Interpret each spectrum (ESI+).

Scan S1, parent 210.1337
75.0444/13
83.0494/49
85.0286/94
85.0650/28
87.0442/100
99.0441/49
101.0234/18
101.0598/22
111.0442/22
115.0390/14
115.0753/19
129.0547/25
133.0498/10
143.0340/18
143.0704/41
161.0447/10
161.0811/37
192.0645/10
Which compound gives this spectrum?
C8H20NO5+; most likely C8H16O5 as [M+NH4]+. No structure assigned. Class: Organooxygen compounds. tR 72 s.
Annotated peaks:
161.0811 C7H13O4+ (CH7NO lost)
143.0704 C7H11O3+ (CH9NO2 lost)
133.0498 C5H9O4+ (C3H11NO lost)
129.0547 C6H9O3+ (C2H11NO2 lost)
115.0753 C6H11O2+ (C2H9NO3 lost)
115.0390 C5H7O3+ (C3H13NO2 lost)
111.0442 C6H7O2+ (C2H13NO3 lost)
101.0598 C5H9O2+
101.0234 C4H5O3+
99.0441 C5H7O2+
87.0442 C4H7O2+
85.0650 C5H9O+
85.0286 C4H5O2+
83.0494 C5H7O+
75.0444 C3H7O2+

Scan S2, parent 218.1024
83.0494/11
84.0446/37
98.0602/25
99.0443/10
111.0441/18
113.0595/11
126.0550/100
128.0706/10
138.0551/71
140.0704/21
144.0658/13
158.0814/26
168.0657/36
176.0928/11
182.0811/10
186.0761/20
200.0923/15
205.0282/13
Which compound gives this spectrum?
The ion is C9H16NO5+. tR 74 s.
Annotated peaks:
200.0923 C9H14NO4+ (H2O lost)
186.0761 C8H12NO4+ (CH4O lost)
182.0811 C9H12NO3+ (2 H2O lost)
176.0928 C7H14NO4+ (C2H2O lost)
168.0657 C8H10NO3+ (CH6O2 lost)
158.0814 C7H12NO3+ (C2H4O2 lost)
144.0658 C6H10NO3+ (C3H6O2 lost)
140.0704 C7H10NO2+ (C2H6O3 lost)
138.0551 C7H8NO2+ (C2H8O3 lost)
128.0706 C6H10NO2+ (C3H6O3 lost)
126.0550 C6H8NO2+ (C3H8O3 lost)
113.0595 C6H9O2+
111.0441 C6H7O2+
99.0443 C5H7O2+
98.0602 C5H8NO+
84.0446 C4H6NO+
83.0494 C5H7O+

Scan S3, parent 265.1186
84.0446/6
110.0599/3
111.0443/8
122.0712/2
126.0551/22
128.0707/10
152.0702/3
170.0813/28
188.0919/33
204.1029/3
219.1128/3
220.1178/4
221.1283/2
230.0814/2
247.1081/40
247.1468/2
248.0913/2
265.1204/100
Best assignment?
Unknown. tR 81 s.

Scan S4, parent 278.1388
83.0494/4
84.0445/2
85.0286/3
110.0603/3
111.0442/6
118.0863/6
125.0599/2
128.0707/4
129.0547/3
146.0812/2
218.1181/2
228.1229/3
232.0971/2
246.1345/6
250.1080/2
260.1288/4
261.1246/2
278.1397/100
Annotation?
The ion is C15H20NO4+. tR 84 s.
Annotated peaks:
278.1397 C15H20NO4+ precursor
260.1288 C15H18NO3+ (H2O lost)
250.1080 C13H16NO4+ (C2H4 lost)
232.0971 C13H14NO3+ (C2H6O lost)
228.1229 C11H18NO4+ (C4H2 lost)
218.1181 C13H16NO2+ (C2H4O2 lost)
146.0812 C6H12NO3+
129.0547 C6H9O3+
128.0707 C6H10NO2+
125.0599 C7H9O2+
118.0863 C5H12NO2+
111.0442 C6H7O2+
110.0603 C6H8NO+
85.0286 C4H5O2+
84.0445 C4H6NO+
83.0494 C5H7O+

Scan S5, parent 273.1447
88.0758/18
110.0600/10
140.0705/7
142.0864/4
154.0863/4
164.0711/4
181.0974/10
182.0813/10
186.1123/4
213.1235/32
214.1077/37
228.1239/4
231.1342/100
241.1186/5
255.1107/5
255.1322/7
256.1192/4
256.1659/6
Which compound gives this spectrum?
The ion is C12H21N2O5+. tR 97 s.
Annotated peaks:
241.1186 C11H17N2O4+ (CH4O lost)
231.1342 C10H19N2O4+ (C2H2O lost)
214.1077 C10H16NO4+ (C2H5NO lost)
213.1235 C10H17N2O3+ (C2H4O2 lost)
182.0813 C9H12NO3+ (C3H9NO2 lost)
181.0974 C9H13N2O2+ (C3H8O3 lost)
164.0711 C9H10NO2+
142.0864 C7H12NO2+
140.0705 C7H10NO2+
110.0600 C6H8NO+
88.0758 C4H10NO+

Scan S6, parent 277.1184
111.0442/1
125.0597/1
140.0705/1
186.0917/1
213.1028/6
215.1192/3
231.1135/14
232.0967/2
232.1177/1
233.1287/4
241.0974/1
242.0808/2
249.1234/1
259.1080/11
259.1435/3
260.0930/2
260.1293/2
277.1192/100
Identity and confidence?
The ion is C14H17N2O4+. tR 110 s.
Annotated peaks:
277.1192 C14H17N2O4+ precursor
260.0930 C14H14NO4+ (NH3 lost)
259.1080 C14H15N2O3+ (H2O lost)
249.1234 C13H17N2O3+ (CO lost)
242.0808 C14H12NO3+ (H2O + NH3 lost)
241.0974 C14H13N2O2+ (2 H2O lost)
233.1287 C13H17N2O2+ (CO2 lost)
232.0967 C13H14NO3+ (CH3NO lost)
231.1135 C13H15N2O2+ (CH2O2 lost)
213.1028 C13H13N2O+ (CH2O2 + H2O lost)
186.0917 C12H12NO+ (C2H5NO3 lost)
140.0705 C7H10NO2+
125.0597 C7H9O2+
111.0442 C6H7O2+

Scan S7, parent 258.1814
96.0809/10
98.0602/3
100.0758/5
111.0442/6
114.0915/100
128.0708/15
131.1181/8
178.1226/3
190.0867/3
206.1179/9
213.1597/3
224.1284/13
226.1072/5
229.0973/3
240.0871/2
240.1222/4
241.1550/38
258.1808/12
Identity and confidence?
C12H24N3O3+; most likely C12H23N3O3 as [M+H]+. No structure assigned. Class: Fatty Acyls. tR 126 s.
Candidates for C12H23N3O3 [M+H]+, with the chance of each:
NC(=O)CCCCCNC(=O)CCCCC(N)=O (in silico) 18%
not listed 82%
Annotated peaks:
258.1808 C12H24N3O3+ precursor
241.1550 C12H21N2O3+ (NH3 lost)
131.1181 C6H15N2O+
128.0708 C6H10NO2+
114.0915 C6H12NO+
111.0442 C6H7O2+
100.0758 C5H10NO+
96.0809 C6H10N+

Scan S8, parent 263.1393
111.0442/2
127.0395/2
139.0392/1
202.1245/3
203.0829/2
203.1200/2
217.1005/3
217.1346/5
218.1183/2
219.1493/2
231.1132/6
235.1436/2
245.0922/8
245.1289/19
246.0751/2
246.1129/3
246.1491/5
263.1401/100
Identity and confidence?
The ion is C14H19N2O3+. tR 153 s.
Annotated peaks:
263.1401 C14H19N2O3+ precursor
246.1129 C14H16NO3+ (NH3 lost)
245.1289 C14H17N2O2+ (H2O lost)
235.1436 C13H19N2O2+ (CO lost)
231.1132 C13H15N2O2+ (CH4O lost)
219.1493 C13H19N2O+ (CO2 lost)
218.1183 C13H16NO2+ (CH3NO lost)
217.1346 C13H17N2O+ (CH2O2 lost)
139.0392 C7H7O3+
127.0395 C6H7O3+
111.0442 C6H7O2+

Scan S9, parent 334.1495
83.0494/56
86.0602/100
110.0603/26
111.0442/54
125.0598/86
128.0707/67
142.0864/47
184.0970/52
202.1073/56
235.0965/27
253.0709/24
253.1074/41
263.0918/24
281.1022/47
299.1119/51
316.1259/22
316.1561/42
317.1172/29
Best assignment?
The ion is C14H24NO8+. tR 162 s.
Annotated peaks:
299.1119 C14H19O7+ (H2O + NH3 lost)
281.1022 C14H17O6+ (2 H2O + NH3 lost)
263.0918 C14H15O5+ (H9NO3 lost)
253.1074 C13H17O5+ (CH7NO3 lost)
253.0709 C12H13O6+ (C2H11NO2 lost)
235.0965 C13H15O4+ (CH9NO4 lost)
202.1073 C9H16NO4+
184.0970 C9H14NO3+
125.0598 C7H9O2+
111.0442 C6H7O2+
83.0494 C5H7O+

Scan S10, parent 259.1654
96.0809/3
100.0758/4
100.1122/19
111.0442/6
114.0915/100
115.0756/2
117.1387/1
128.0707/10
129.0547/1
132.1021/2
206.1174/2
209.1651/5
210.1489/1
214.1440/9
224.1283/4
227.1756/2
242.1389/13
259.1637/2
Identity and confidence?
C12H23N2O4+; most likely C12H22N2O4 as [M+H]+. No structure assigned. tR 177 s.
Candidates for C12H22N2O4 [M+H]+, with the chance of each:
NC(=O)CCCCC(=O)NCCCCCC(=O)O (in silico) 11%
not listed 89%
Annotated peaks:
259.1637 C12H23N2O4+ precursor
242.1389 C12H20NO4+ (NH3 lost)
214.1440 C11H20NO3+ (CH3NO lost)
128.0707 C6H10NO2+
114.0915 C6H12NO+
111.0442 C6H7O2+
100.1122 C6H14N+
100.0758 C5H10NO+

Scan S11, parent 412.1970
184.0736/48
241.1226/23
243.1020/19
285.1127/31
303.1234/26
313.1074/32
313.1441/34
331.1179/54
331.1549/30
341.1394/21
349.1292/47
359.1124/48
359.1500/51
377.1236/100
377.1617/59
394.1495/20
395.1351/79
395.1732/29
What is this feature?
Unknown. tR 240 s.

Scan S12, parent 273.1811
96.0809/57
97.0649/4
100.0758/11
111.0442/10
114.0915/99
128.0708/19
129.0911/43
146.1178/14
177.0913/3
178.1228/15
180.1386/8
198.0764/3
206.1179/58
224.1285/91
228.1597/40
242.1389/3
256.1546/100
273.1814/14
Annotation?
C13H25N2O4+; most likely C13H24N2O4 as [M+H]+. No structure assigned. Class: Fatty Acyls. tR 245 s.
Candidates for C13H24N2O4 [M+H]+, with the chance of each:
COC(=O)CCCCCNC(=O)CCCCC(N)=O (in silico) 19%
not listed 81%
Annotated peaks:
273.1814 C13H25N2O4+ precursor
256.1546 C13H22NO4+ (NH3 lost)
228.1597 C12H22NO3+ (CH3NO lost)
224.1285 C12H18NO3+ (CH7NO lost)
206.1179 C12H16NO2+ (CH9NO2 lost)
180.1386 C11H18NO+ (C2H7NO3 lost)
178.1228 C11H16NO+ (C2H9NO3 lost)
146.1178 C7H16NO2+
129.0911 C7H13O2+
128.0708 C6H10NO2+
114.0915 C6H12NO+
111.0442 C6H7O2+
100.0758 C5H10NO+
97.0649 C6H9O+
96.0809 C6H10N+

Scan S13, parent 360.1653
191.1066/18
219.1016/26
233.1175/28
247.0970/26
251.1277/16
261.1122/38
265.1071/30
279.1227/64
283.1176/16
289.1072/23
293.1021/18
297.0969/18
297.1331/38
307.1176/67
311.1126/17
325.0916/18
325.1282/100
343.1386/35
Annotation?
C16H26NO8+; most likely C16H22O8 as [M+NH4]+. No structure assigned. tR 255 s.
Annotated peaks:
343.1386 C16H23O8+ (NH3 lost)
325.1282 C16H21O7+ (H2O + NH3 lost)
311.1126 C15H19O7+ (CH7NO lost)
307.1176 C16H19O6+ (2 H2O + NH3 lost)
297.1331 C15H21O6+ (CH5NO2 lost)
297.0969 C14H17O7+ (C2H9NO lost)
293.1021 C15H17O6+ (CH9NO2 lost)
289.1072 C16H17O5+ (H9NO3 lost)
283.1176 C14H19O6+ (C2H7NO2 lost)
279.1227 C15H19O5+ (CH7NO3 lost)
265.1071 C14H17O5+ (C2H9NO3 lost)
261.1122 C15H17O4+ (CH9NO4 lost)
251.1277 C14H19O4+
247.0970 C14H15O4+
233.1175 C14H17O3+
219.1016 C13H15O3+
191.1066 C12H15O2+

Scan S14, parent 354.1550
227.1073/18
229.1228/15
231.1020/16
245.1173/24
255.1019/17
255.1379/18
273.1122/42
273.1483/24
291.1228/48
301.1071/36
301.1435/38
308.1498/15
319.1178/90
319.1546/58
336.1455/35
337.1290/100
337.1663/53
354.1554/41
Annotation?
The ion is C17H24NO7+. tR 262 s.
Annotated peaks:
354.1554 C17H24NO7+ precursor
337.1290 C17H21O7+ (NH3 lost)
336.1455 C17H22NO6+ (H2O lost)
319.1178 C17H19O6+ (H2O + NH3 lost)
308.1498 C16H22NO5+ (CH2O2 lost)
301.1071 C17H17O5+ (2 H2O + NH3 lost)
291.1228 C16H19O5+ (CH5NO2 lost)
273.1122 C16H17O4+ (CH7NO3 lost)
255.1019 C16H15O3+ (CH9NO4 lost)
245.1173 C15H17O3+
231.1020 C14H15O3+
229.1228 C15H17O2+
227.1073 C15H15O2+

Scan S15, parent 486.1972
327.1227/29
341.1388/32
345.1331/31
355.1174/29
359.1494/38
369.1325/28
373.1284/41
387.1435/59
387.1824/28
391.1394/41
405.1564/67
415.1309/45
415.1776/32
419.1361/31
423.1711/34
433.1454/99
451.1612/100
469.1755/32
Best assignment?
C22H32NO11+; most likely C22H28O11 as [M+NH4]+. No structure assigned. tR 275 s.
Annotated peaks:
451.1612 C22H27O10+ (H2O + NH3 lost)
391.1394 C20H23O8+ (C2H9NO3 lost)
387.1435 C21H23O7+ (CH9NO4 lost)
373.1284 C20H21O7+
359.1494 C20H23O6+
355.1174 C20H19O6+
345.1331 C19H21O6+
341.1388 C20H21O5+
327.1227 C19H19O5+

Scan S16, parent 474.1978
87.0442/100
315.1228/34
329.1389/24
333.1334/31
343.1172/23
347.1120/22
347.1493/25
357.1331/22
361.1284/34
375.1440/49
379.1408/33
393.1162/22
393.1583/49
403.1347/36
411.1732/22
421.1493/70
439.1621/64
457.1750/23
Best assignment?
The ion is C21H32NO11+. tR 278 s.
Annotated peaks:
421.1493 C21H25O9+ (2 H2O + NH3 lost)
375.1440 C20H23O7+ (CH9NO4 lost)
361.1284 C19H21O7+
357.1331 C20H21O6+
347.1493 C19H23O6+
347.1120 C18H19O7+
343.1172 C19H19O6+
333.1334 C18H21O6+
329.1389 C19H21O5+
315.1228 C18H19O5+
87.0442 C4H7O2+

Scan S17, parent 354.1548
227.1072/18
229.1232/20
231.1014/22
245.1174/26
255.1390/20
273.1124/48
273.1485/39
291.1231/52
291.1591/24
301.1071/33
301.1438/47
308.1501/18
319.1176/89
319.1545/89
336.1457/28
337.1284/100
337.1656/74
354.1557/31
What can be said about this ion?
The ion is C17H24NO7+. tR 285 s.
Annotated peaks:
354.1557 C17H24NO7+ precursor
337.1284 C17H21O7+ (NH3 lost)
319.1176 C17H19O6+ (H2O + NH3 lost)
308.1501 C16H22NO5+ (CH2O2 lost)
301.1071 C17H17O5+ (2 H2O + NH3 lost)
291.1231 C16H19O5+ (CH5NO2 lost)
273.1124 C16H17O4+ (CH7NO3 lost)
245.1174 C15H17O3+
231.1014 C14H15O3+
229.1232 C15H17O2+
227.1072 C15H15O2+

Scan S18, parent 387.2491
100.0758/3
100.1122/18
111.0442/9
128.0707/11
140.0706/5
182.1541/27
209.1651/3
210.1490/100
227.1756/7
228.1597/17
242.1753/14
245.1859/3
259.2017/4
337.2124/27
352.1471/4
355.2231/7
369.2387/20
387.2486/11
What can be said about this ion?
C19H35N2O6+; most likely C19H34N2O6 as [M+H]+. No structure assigned. tR 311 s.
Annotated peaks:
387.2486 C19H35N2O6+ precursor
369.2387 C19H33N2O5+ (H2O lost)
355.2231 C18H31N2O5+ (CH4O lost)
337.2124 C18H29N2O4+ (CH6O2 lost)
242.1753 C13H24NO3+
228.1597 C12H22NO3+
227.1756 C12H23N2O2+
210.1490 C12H20NO2+
182.1541 C11H20NO+
140.0706 C7H10NO2+
128.0707 C6H10NO2+
111.0442 C6H7O2+
100.1122 C6H14N+

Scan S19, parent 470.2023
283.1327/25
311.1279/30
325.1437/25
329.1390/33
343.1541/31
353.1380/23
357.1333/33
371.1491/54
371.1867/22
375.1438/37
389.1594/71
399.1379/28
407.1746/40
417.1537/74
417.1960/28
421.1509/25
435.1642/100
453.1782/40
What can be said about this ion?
The ion is C22H32NO10+. tR 320 s.
Annotated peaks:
435.1642 C22H27O9+ (H2O + NH3 lost)
421.1509 C21H25O9+ (CH7NO lost)
417.1537 C22H25O8+ (2 H2O + NH3 lost)
389.1594 C21H25O7+ (CH7NO3 lost)
375.1438 C20H23O7+ (C2H9NO3 lost)
371.1491 C21H23O6+ (CH9NO4 lost)
357.1333 C20H21O6+
353.1380 C21H21O5+
343.1541 C20H23O5+
329.1390 C19H21O5+
325.1437 C20H21O4+
311.1279 C19H19O4+

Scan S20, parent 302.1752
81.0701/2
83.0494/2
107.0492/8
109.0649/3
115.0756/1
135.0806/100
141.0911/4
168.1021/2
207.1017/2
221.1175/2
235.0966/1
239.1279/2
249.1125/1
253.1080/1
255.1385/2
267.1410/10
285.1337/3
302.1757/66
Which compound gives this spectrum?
The ion is C18H24NO3+. Class: Benzene and substituted derivatives. tR 336 s.
Annotated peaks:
302.1757 C18H24NO3+ precursor
135.0806 C9H11O+
107.0492 C7H7O+

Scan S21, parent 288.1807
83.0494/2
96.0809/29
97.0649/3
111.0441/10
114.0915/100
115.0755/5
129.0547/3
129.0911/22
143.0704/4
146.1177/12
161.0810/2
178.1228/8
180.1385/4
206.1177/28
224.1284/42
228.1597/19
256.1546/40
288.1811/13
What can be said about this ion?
C14H26NO5+; most likely C14H25NO5 as [M+H]+. No structure assigned. Class: Fatty Acyls. tR 360 s.
Candidates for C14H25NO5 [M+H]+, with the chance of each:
COC(=O)CCCCCNC(=O)CCCCCC(=O)O (in silico) 10%
COC(=O)CCCCCNC(=O)CCCCC(=O)OC (in silico) 5%
not listed 85%
Annotated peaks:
288.1811 C14H26NO5+ precursor
256.1546 C13H22NO4+ (CH4O lost)
228.1597 C12H22NO3+ (C2H4O2 lost)
224.1284 C12H18NO3+ (C2H8O2 lost)
206.1177 C12H16NO2+ (C2H10O3 lost)
180.1385 C11H18NO+
178.1228 C11H16NO+
146.1177 C7H16NO2+
129.0911 C7H13O2+
115.0755 C6H11O2+
114.0915 C6H12NO+
111.0441 C6H7O2+
96.0809 C6H10N+

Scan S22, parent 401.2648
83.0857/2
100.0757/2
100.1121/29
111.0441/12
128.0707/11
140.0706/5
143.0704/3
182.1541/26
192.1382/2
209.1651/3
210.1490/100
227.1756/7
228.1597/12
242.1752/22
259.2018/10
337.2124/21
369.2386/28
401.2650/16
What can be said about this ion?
C20H37N2O6+; most likely C20H36N2O6 as [M+H]+. No structure assigned. tR 371 s.
Candidates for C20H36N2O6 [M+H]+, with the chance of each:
COC(=O)CCCCC(=O)NCCCCCCNC(=O)CCCCC(=O)OC 24%
O=C(O)CCCCCC(=O)NCCCCCCNC(=O)CCCCCC(=O)O 3%
not listed 73%
Annotated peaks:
401.2650 C20H37N2O6+ precursor
369.2386 C19H33N2O5+ (CH4O lost)
337.2124 C18H29N2O4+ (C2H8O2 lost)
259.2018 C13H27N2O3+
242.1752 C13H24NO3+
228.1597 C12H22NO3+
227.1756 C12H23N2O2+
210.1490 C12H20NO2+
182.1541 C11H20NO+
140.0706 C7H10NO2+
128.0707 C6H10NO2+
111.0441 C6H7O2+
100.1121 C6H14N+

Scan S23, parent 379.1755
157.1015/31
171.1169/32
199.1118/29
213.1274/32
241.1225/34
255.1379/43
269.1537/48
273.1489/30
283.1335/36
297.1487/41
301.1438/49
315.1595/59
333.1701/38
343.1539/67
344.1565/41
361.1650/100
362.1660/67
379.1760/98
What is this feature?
C20H27O7+; most likely C20H26O7 as [M+H]+. No structure assigned. tR 379 s.
Candidates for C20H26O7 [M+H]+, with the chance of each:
Chaparrinone, CC1=CC(=O)C(O)C2(C)C1CC1OC(=O)CC3C(C)C(O)C4(O)OCC13C42 19%
COC1=C(CO)C2CC(=O)OC3CC4CCC(O)C(=O)C4(C)C(C1=O)C32C 9%
CC1CC(C)(O)C(=O)C2CC3C(O)C4(C)OC25C(C(=O)OC35CC4C)C1=O 4%
not listed 68%
Annotated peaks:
379.1760 C20H27O7+ precursor
361.1650 C20H25O6+ (H2O lost)
343.1539 C20H23O5+ (2 H2O lost)
333.1701 C19H25O5+ (CH2O2 lost)
315.1595 C19H23O4+ (CH2O2 + H2O lost)
301.1438 C18H21O4+ (C2H6O3 lost)
297.1487 C19H21O3+ (CH6O4 lost)
283.1335 C18H19O3+ (C2H8O4 lost)
273.1489 C17H21O3+
269.1537 C18H21O2+
255.1379 C17H19O2+
241.1225 C16H17O2+
213.1274 C15H17O+
199.1118 C14H15O+
171.1169 C13H15+
157.1015 C12H13+

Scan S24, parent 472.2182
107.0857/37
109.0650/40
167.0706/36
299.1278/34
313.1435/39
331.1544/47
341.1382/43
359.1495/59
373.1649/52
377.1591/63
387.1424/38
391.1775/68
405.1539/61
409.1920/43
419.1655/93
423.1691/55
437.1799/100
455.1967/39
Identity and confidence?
C22H34NO10+; most likely C22H30O10 as [M+NH4]+. No structure assigned. tR 384 s.
Annotated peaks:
437.1799 C22H29O9+ (H2O + NH3 lost)
405.1539 C21H25O8+ (CH9NO2 lost)
377.1591 C20H25O7+ (C2H9NO3 lost)
373.1649 C21H25O6+ (CH9NO4 lost)
359.1495 C20H23O6+
341.1382 C20H21O5+
331.1544 C19H23O5+
313.1435 C19H21O4+
167.0706 C9H11O3+
109.0650 C7H9O+
107.0857 C8H11+

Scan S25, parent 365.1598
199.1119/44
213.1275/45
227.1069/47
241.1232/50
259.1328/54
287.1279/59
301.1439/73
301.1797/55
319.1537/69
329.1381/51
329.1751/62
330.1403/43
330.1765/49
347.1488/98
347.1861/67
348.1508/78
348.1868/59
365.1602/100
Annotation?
The ion is C19H25O7+. tR 386 s.
Annotated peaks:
365.1602 C19H25O7+ precursor
347.1488 C19H23O6+ (H2O lost)
329.1381 C19H21O5+ (2 H2O lost)
319.1537 C18H23O5+ (CH2O2 lost)
301.1439 C18H21O4+ (CH2O2 + H2O lost)
287.1279 C17H19O4+ (C2H6O3 lost)
259.1328 C16H19O3+
241.1232 C16H17O2+
227.1069 C15H15O2+
213.1275 C15H17O+
199.1119 C14H15O+

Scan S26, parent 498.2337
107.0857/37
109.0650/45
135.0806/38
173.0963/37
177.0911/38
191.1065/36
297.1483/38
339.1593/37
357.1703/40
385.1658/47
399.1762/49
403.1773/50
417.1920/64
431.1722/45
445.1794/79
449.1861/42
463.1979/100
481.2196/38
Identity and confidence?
C24H36NO10+; most likely C24H32O10 as [M+NH4]+. No structure assigned. tR 392 s.
Annotated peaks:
463.1979 C24H31O9+ (H2O + NH3 lost)
417.1920 C23H29O7+ (CH7NO3 lost)
385.1658 C22H25O6+
357.1703 C21H25O5+
339.1593 C21H23O4+
191.1065 C12H15O2+
177.0911 C11H13O2+
173.0963 C12H13O+
135.0806 C9H11O+
109.0650 C7H9O+
107.0857 C8H11+

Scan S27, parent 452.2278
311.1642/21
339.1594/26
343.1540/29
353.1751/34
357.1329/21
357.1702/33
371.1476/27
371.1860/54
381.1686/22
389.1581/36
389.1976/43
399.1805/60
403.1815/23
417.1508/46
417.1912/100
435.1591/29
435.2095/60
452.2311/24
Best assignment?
C23H34NO8+; most likely C23H30O8 as [M+NH4]+. No structure assigned. tR 393 s.
Annotated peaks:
452.2311 C23H34NO8+ precursor
417.1912 C23H29O7+ (H2O + NH3 lost)
399.1805 C23H27O6+ (2 H2O + NH3 lost)
371.1860 C22H27O5+ (CH7NO3 lost)
357.1702 C21H25O5+ (C2H9NO3 lost)
357.1329 C20H21O6+ (C3H13NO2 lost)
353.1751 C22H25O4+ (CH9NO4 lost)
343.1540 C20H23O5+
339.1594 C21H23O4+
311.1642 C20H23O3+

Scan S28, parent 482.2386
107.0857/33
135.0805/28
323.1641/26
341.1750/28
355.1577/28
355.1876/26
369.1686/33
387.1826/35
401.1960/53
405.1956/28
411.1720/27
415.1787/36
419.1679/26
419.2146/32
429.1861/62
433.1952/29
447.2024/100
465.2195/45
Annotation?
The ion is C24H36NO9+. tR 426 s.
Annotated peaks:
447.2024 C24H31O8+ (H2O + NH3 lost)
419.2146 C19H33NO9+•
401.1960 C23H29O6+ (CH7NO3 lost)
341.1750 C21H25O4+
323.1641 C21H23O3+
135.0805 C9H11O+
107.0857 C8H11+

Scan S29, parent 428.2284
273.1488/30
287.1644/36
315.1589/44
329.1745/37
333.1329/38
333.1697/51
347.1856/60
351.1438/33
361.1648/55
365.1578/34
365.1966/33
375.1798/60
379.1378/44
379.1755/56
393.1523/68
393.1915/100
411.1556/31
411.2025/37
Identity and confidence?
C21H34NO8+; most likely C21H30O8 as [M+NH4]+. No structure assigned. tR 431 s.
Annotated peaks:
411.2025 C21H31O8+ (NH3 lost)
393.1915 C21H29O7+ (H2O + NH3 lost)
379.1755 C20H27O7+ (CH7NO lost)
375.1798 C21H27O6+ (2 H2O + NH3 lost)
365.1966 C20H29O6+ (CH5NO2 lost)
361.1648 C20H25O6+ (CH9NO2 lost)
351.1438 C18H23O7+ (C3H11NO lost)
347.1856 C20H27O5+ (CH7NO3 lost)
333.1697 C19H25O5+ (C2H9NO3 lost)
333.1329 C18H21O6+ (C3H13NO2 lost)
329.1745 C20H25O4+ (CH9NO4 lost)
315.1589 C19H23O4+
287.1644 C18H23O3+

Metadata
Source given for the study: Ocean Environmental Samples
Acquired on: Q Exactive
This injection: method: Q Exactive
Study: 220420 EcoHABMBARI0421 EnvMetabOrbi
Tags: Ocean
